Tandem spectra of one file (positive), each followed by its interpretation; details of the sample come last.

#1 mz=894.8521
m/z 894.8459 I 100 precursor; m/z 621.5825 I 2 C40H77O4+; m/z 607.5671 I 41 C39H75O4+; m/z 594.5821 I 2 C38H76NO3+; m/z 593.5663 I 2; m/z 579.5341 I 20 C37H71O4+; m/z 88.1128 I 3 C5H14N+
Interpretation: Level 3: TG 53:0 | C56H108O6 | [M+NH4]+. Observed at 11.1 min.

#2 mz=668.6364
m/z 668.6371 I 35 precursor; m/z 553.5115 I 21; m/z 551.5096 I 3; m/z 369.3525 I 100 C27H45+
Interpretation: Lipid: CE 18:1 (C45H78O2, [M+NH4]+). Observed at 11.0 min.

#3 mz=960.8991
m/z 960.8964 I 100 precursor; m/z 943.8692 I 1 C61H115O6+ (NH3 lost); m/z 925.7975 I 1; m/z 689.6453 I 6 C45H85O4+; m/z 687.6306 I 15 C45H83O4+; m/z 663.6271 I 3 C43H83O4+; m/z 661.6151 I 31 C43H81O4+; m/z 659.5981 I 1 C43H79O4+; m/z 603.5330 I 9 C39H71O4+; m/z 577.5183 I 10 C37H69O4+; m/z 575.5028 I 7 C37H67O4+; m/z 551.5035 I 1
Interpretation: triacylglycerol; TG 58:2; C61H114O6; [M+NH4]+. Observed at 11.3 min.

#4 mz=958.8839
m/z 958.8809 I 100 precursor; m/z 941.8582 I 4; m/z 940.9630 I 1; m/z 940.9285 I 1; m/z 923.8240 I 1; m/z 900.8060 I 2 C57H106NO6+ (C4H10 lost); m/z 857.7478 I 1; m/z 687.6295 I 3 C45H83O4+; m/z 687.6033 I 1; m/z 685.6116 I 11 C45H81O4+; m/z 661.6135 I 3 C43H81O4+; m/z 659.5964 I 11 C43H79O4+; m/z 657.5826 I 5 C43H77O4+; m/z 635.5917 I 1; m/z 607.5795 I 1; m/z 607.5494 I 1; m/z 605.5534 I 1 C39H73O4+; m/z 603.5380 I 3; m/z 601.5209 I 2 C39H69O4+; m/z 579.5359 I 2 C37H71O4+; m/z 577.5173 I 5 C37H69O4+; m/z 575.4958 I 1; m/z 551.5094 I 1; m/z 345.3176 I 1
Interpretation: Lipid: TG 58:3 (C61H112O6, [M+NH4]+). Observed at 11.1 min.

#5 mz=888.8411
m/z 888.8356 I 38 precursor; m/z 871.8129 I 17 C57H107O5+ (NH3 lost); m/z 615.5712 I 14 C41H75O3+; m/z 603.5345 I 18 C39H71O4+; m/z 589.5542 I 100 C39H73O3+; m/z 563.5370 I 6 C37H71O3+
Interpretation: C57H110NO5+; most likely C57H106O5 as [M+NH4]+. No structure assigned. Likely class: Glycerolipids. Confidence 1.00. Observed at 11.0 min.

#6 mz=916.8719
m/z 916.8616 I 100 precursor; m/z 899.8466 I 15 C59H111O5+ (NH3 lost); m/z 657.5854 I 5; m/z 645.6208 I 2; m/z 643.6012 I 49 C43H79O3+; m/z 619.6008 I 5 C41H79O3+; m/z 617.5837 I 26 C41H77O3+; m/z 615.5737 I 2; m/z 613.8904 I 7; m/z 612.8848 I 11; m/z 603.5354 I 2; m/z 593.5847 I 3 C39H77O3+; m/z 591.5680 I 2; m/z 577.5238 I 4; m/z 565.5570 I 6 C37H73O3+; m/z 563.5409 I 4 C37H71O3+; m/z 537.5261 I 20 C35H69O3+
Interpretation: C59H114NO5+; most likely C59H110O5 as [M+NH4]+. No structure assigned. Confidence 0.90. Observed at 11.2 min.

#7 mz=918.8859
m/z 918.8810 I 100 precursor; m/z 901.8665 I 12; m/z 645.6177 I 90 C43H81O3+; m/z 619.6018 I 61 C41H79O3+; m/z 613.8889 I 3; m/z 603.5331 I 5; m/z 563.5421 I 5 C37H71O3+; m/z 551.5000 I 10 C35H67O4+
Interpretation: C59H116NO5+; most likely C59H112O5 as [M+NH4]+. No structure assigned. Confidence 0.96. Observed at 11.4 min.

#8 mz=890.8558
m/z 890.8561 I 57 precursor; m/z 873.8308 I 14 C57H109O5+ (NH3 lost); m/z 617.5880 I 34 C41H77O3+; m/z 603.5322 I 13; m/z 591.5712 I 100 C39H75O3+; m/z 589.5598 I 3; m/z 563.5397 I 10 C37H71O3+; m/z 551.5052 I 3; m/z 537.5278 I 3
Interpretation: Tentative composition C57H112NO5+. Observed at 11.2 min.

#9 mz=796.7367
m/z 796.7399 I 100 precursor; m/z 551.5035 I 39 C35H67O4+; m/z 523.4698 I 81 C33H63O4+
Interpretation: triacylglycerol; TG 46:0; C49H94O6; [M+NH4]+. Observed at 11.5 min.

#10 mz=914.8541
m/z 914.8556 I 100 precursor; m/z 897.8282 I 36 C59H109O5+ (NH3 lost); m/z 856.7438 I 4; m/z 829.7177 I 22; m/z 657.5798 I 7 C43H77O4+; m/z 655.5683 I 9; m/z 641.5888 I 29 C43H77O3+; m/z 631.5634 I 2 C41H75O4+; m/z 629.5488 I 4 C41H73O4+; m/z 628.5330 I 2; m/z 627.5361 I 6; m/z 615.5699 I 3 C41H75O3+; m/z 613.5583 I 8 C41H73O3+; m/z 611.8868 I 3; m/z 610.8815 I 2; m/z 603.5319 I 7 C39H71O4+; m/z 601.5126 I 4; m/z 600.5103 I 3; m/z 599.5129 I 1; m/z 593.5854 I 8 C39H77O3+; m/z 591.5726 I 3 C39H75O3+; m/z 577.5229 I 6; m/z 575.4973 I 1; m/z 565.5541 I 42 C37H73O3+; m/z 563.5309 I 2; m/z 537.5247 I 25 C35H69O3+; m/z 315.2690 I 2 C22H35O+
Interpretation: Tentative composition C59H112NO5+. Observed at 11.1 min.

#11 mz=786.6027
m/z 786.5970 I 100 precursor; m/z 784.0699 I 1; m/z 699.4863 I 1; m/z 601.5215 I 2; m/z 579.5358 I 1 C37H71O4+; m/z 396.2953 I 1; m/z 207.9966 I 2; m/z 184.0720 I 13 C9H12O4+•
Interpretation: Fragments are those of a phosphatidylcholine. Mass fits PC 36:2, C44H84NO8P, as [M+H]+. Observed at 11.3 min.

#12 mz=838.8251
m/z 838.8206 I 36 precursor; m/z 821.7987 I 11 C53H105O5+ (NH3 lost); m/z 579.5367 I 4; m/z 565.5558 I 100 C37H73O3+; m/z 551.5035 I 15; m/z 537.5246 I 13 C35H69O3+
Interpretation: Tentative composition C53H108NO5+. Observed at 11.2 min.

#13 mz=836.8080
m/z 836.8078 I 16 precursor; m/z 819.7812 I 19 C53H103O5+ (NH3 lost); m/z 577.5185 I 47; m/z 565.4536 I 15; m/z 565.1012 I 5; m/z 564.5433 I 10; m/z 563.5395 I 100 C37H71O3+; m/z 551.5036 I 32 C35H67O4+; m/z 538.5220 I 5 C34H68NO3+; m/z 537.5237 I 85 C35H69O3+
Interpretation: Tentative composition C53H106NO5+. Observed at 10.9 min.

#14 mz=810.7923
m/z 810.7908 I 15 precursor; m/z 793.7649 I 14 C51H101O5+ (NH3 lost); m/z 551.5029 I 45; m/z 538.5212 I 6 C34H68NO3+; m/z 537.5234 I 100 C35H69O3+
Interpretation: Tentative composition C51H104NO5+. Observed at 10.9 min.

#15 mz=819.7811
m/z 819.7811 I 40 precursor; m/z 577.5190 I 20 C37H69O4+; m/z 563.5403 I 100 C37H71O3+; m/z 551.5038 I 6 C35H67O4+; m/z 537.5240 I 77 C35H69O3+
Interpretation: C53H103O5+; most likely C53H102O5 as [M+H]+. No structure assigned. Confidence 0.98. Observed at 11.0 min.

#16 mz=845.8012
m/z 845.7935 I 66 precursor; m/z 603.5335 I 13 C39H71O4+; m/z 589.5555 I 33 C39H73O3+; m/z 577.5193 I 8 C37H69O4+; m/z 563.5395 I 100 C37H71O3+
Interpretation: Tentative composition C55H105O5+. Observed at 11.0 min.

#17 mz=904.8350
m/z 904.8326 I 76 precursor; m/z 901.9445 I 4; m/z 887.8079 I 16 C57H107O6+ (NH3 lost); m/z 631.5660 I 39 C41H75O4+; m/z 607.1652 I 4; m/z 606.5667 I 16; m/z 605.5493 I 100 C39H73O4+; m/z 604.5477 I 5 C35H74NO6+; m/z 603.5339 I 81 C39H71O4+; m/z 577.5192 I 37 C37H69O4+; m/z 551.5046 I 3; m/z 265.2528 I 6 C18H33O+
Interpretation: triacylglycerol; TG 54:2; C57H106O6; [M+NH4]+. Observed at 10.8 min.

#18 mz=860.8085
m/z 860.8006 I 100 precursor; m/z 843.7838 I 23 C55H103O5+ (NH3 lost); m/z 825.7765 I 2; m/z 603.5332 I 13 C39H71O4+; m/z 601.5184 I 12; m/z 589.5552 I 7 C39H73O3+; m/z 587.5400 I 39 C39H71O3+; m/z 577.5220 I 8; m/z 575.5004 I 3 C37H67O4+; m/z 563.5406 I 37 C37H71O3+; m/z 561.5242 I 37 C37H69O3+; m/z 551.5045 I 3 C35H67O4+; m/z 537.5240 I 21 C35H69O3+
Interpretation: C55H106NO5+; most likely C55H102O5 as [M+NH4]+. No structure assigned. Likely class: Glycerolipids. Confidence 0.98. Observed at 10.8 min.

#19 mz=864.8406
m/z 864.8376 I 31 precursor; m/z 847.8126 I 20 C55H107O5+ (NH3 lost); m/z 605.5506 I 9; m/z 591.5706 I 100 C39H75O3+; m/z 579.5339 I 4 C37H71O4+; m/z 577.5199 I 27; m/z 565.5548 I 89 C37H73O3+; m/z 563.5399 I 31 C37H71O3+; m/z 537.5241 I 9 C35H69O3+
Interpretation: Tentative composition C55H110NO5+. Observed at 11.1 min.

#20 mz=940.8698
m/z 940.8706 I 100 precursor; m/z 923.8460 I 38 C61H111O5+ (NH3 lost); m/z 855.7439 I 9; m/z 683.5891 I 1; m/z 681.5823 I 6; m/z 667.6048 I 8 C45H79O3+; m/z 655.5602 I 3; m/z 654.5502 I 1; m/z 653.5516 I 7; m/z 641.5847 I 26 C43H77O3+; m/z 639.5702 I 5 C43H75O3+; m/z 627.5325 I 3 C41H71O4+; m/z 626.5263 I 3; m/z 625.5145 I 2; m/z 619.5984 I 5 C41H79O3+; m/z 603.5341 I 2 C39H71O4+; m/z 601.5153 I 1; m/z 600.5076 I 1; m/z 593.5889 I 7; m/z 591.5717 I 30 C39H75O3+; m/z 565.5565 I 7 C37H73O3+; m/z 563.5377 I 22 C37H71O3+; m/z 537.5334 I 2
Interpretation: Tentative composition C61H114NO5+. Observed at 11.1 min.

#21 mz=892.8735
m/z 892.8630 I 94 precursor; m/z 875.8434 I 13 C57H111O5+ (NH3 lost); m/z 827.6609 I 4; m/z 621.6176 I 4; m/z 619.6028 I 100 C41H79O3+; m/z 593.5856 I 70 C39H77O3+; m/z 591.5655 I 5; m/z 577.5166 I 19; m/z 563.5434 I 7; m/z 537.5226 I 4
Interpretation: Tentative composition C57H114NO5+. Observed at 11.4 min.

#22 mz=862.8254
m/z 862.8217 I 23 precursor; m/z 845.7950 I 27 C55H105O5+ (NH3 lost); m/z 603.5331 I 42; m/z 589.5535 I 87 C39H73O3+; m/z 577.5182 I 39 C37H69O4+; m/z 565.0984 I 4; m/z 564.5449 I 20; m/z 563.5381 I 100 C37H71O3+
Interpretation: Tentative composition C55H108NO5+. Observed at 10.9 min.

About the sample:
Sample origin: Mus musculus
Study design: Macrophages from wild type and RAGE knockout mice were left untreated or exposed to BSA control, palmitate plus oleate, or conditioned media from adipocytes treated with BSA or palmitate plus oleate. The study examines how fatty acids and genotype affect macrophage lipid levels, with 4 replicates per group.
Sample metadata: genotype: RAGE knockout; treatment: palmitate + oleate; material: macrophages; method: QTOF positive mode
Project: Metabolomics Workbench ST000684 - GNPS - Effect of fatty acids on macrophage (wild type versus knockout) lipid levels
